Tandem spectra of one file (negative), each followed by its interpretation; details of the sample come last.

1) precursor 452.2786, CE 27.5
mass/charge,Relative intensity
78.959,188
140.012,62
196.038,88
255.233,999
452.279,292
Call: Fragments are those of a lysophosphatidylethanolamine. Mass fits LPE 16:0, C21H44NO7P, as [M-H]-. The spectrum gives chain length, not branching or attachment site.

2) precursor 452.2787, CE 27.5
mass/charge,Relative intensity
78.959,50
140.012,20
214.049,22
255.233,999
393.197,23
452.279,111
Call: LPE 16:0, C21H44NO7P, [M-H]-; lysophosphatidylethanolamine by its class-specific fragments. The spectrum gives chain length, not branching or attachment site.

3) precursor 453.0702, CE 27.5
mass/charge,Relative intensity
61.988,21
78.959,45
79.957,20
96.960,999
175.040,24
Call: C16H21O13S-; most likely C16H22O13S as [M-H]-. No structure assigned.
Structure candidates for C16H22O13S [M-H]-, most likely first: O=C(O)C1=COC(OC2OC(CO)C(O)C(O)C2O)C2C(COS(=O)(=O)O)=CCC12 (in silico): 0.12 | C=CC1C(OC2OC(CO)C(O)C(O)C2O)OC=C2C(=O)OCCC21OS(=O)(=O)O (in silico): 0.03 | something else: 0.85

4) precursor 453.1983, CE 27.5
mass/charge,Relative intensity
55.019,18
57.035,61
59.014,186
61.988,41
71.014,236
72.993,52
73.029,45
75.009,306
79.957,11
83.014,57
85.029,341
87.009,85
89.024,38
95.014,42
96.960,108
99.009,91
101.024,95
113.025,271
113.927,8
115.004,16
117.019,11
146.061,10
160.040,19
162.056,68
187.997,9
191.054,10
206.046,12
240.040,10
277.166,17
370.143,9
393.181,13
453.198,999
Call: Ion formula C19H33O12-; adduct and structure open.

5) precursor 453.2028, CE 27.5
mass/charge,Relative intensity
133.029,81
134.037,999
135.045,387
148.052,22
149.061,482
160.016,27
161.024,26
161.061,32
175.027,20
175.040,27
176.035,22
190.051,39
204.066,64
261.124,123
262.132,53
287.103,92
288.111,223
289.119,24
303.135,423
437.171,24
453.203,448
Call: Ion formula C25H29N2O6-; adduct and structure open. Likely class: Cinnamic acids and derivatives.

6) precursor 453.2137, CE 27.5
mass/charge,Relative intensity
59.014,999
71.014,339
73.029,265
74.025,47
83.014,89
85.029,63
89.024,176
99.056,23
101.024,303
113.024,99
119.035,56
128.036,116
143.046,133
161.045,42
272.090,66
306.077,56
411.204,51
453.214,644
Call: C23H33O9-; most likely C23H34O9 as [M-H]-. No structure assigned. Likely class: Prenol lipids.

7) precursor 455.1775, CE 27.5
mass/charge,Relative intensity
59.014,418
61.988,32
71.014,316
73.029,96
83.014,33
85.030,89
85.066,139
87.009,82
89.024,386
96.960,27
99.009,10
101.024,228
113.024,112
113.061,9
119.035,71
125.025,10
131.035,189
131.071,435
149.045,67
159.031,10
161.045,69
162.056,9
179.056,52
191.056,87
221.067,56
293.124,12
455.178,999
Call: Ion formula C18H31O13-; adduct and structure open.

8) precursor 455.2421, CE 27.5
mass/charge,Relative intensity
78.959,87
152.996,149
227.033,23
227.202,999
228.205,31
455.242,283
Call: [M-H]- of LPG 14:0, C20H41O9P (rule-based lipid annotation). The spectrum gives chain length, not branching or attachment site.

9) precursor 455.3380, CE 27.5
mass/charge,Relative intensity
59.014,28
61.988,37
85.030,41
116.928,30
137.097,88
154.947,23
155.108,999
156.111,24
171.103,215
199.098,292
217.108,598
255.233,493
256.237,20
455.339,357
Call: Ion formula C26H47O6-; adduct and structure open. Likely class: Fatty Acyls.

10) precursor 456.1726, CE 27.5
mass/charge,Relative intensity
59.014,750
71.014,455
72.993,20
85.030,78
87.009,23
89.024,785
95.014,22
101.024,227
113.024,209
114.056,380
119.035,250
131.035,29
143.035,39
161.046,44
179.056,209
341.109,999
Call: Ion formula C17H30NO13-; adduct and structure open.

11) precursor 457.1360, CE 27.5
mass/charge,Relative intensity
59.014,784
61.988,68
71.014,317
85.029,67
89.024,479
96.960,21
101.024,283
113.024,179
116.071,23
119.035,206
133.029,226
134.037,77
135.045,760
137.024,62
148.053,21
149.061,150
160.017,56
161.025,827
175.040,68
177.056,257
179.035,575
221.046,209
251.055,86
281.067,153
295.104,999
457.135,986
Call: C20H25O12-; most likely C20H26O12 as [M-H]-. No structure assigned.

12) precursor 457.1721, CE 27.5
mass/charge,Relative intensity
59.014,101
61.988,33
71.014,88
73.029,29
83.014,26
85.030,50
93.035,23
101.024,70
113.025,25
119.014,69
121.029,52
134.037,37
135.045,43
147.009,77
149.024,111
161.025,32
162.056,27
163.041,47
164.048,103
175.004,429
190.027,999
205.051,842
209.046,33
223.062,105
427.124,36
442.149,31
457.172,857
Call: C21H29O11-; most likely C21H30O11 as [M-H]-. No structure assigned.

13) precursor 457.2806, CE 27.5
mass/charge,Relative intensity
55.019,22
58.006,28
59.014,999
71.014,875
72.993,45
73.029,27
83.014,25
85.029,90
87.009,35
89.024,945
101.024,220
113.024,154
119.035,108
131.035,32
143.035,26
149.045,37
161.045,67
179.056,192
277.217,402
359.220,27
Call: Best ion formula, uncertain: C24H41O8-.

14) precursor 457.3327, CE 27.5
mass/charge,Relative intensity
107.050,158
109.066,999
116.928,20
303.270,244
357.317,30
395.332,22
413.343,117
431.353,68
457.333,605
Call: Ion formula C29H45O4-; adduct and structure open.

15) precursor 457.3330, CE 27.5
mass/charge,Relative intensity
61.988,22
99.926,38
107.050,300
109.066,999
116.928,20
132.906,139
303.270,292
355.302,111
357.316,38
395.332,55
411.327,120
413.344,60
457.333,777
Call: Ion formula C29H45O4-; adduct and structure open.

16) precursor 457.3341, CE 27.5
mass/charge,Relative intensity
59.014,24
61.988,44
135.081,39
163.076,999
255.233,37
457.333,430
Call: Unknown.

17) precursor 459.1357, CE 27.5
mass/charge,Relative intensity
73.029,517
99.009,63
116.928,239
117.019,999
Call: Best ion formula, uncertain: C16H27O15-.

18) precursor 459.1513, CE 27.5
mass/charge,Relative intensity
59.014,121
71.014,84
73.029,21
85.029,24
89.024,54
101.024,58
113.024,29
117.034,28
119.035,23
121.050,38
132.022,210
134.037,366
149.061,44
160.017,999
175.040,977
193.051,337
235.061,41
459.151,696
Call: C20H27O12-; most likely C20H28O12 as [M-H]-. No structure assigned. Likely class: Fatty Acyls.
Structure candidates for C20H28O12 [M-H]-, most likely first: COc1cc(C=CC(=O)OCC2OC(OCC(O)C(O)CO)C(O)C(O)C2O)ccc1O (in silico): 0.19 | something else: 0.81

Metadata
Organism listed for the study: Zea mays
Mass spectrometer: Q Exactive
Data set: Reference metabolome of Zea mays, several tissues, redundant spectra removed
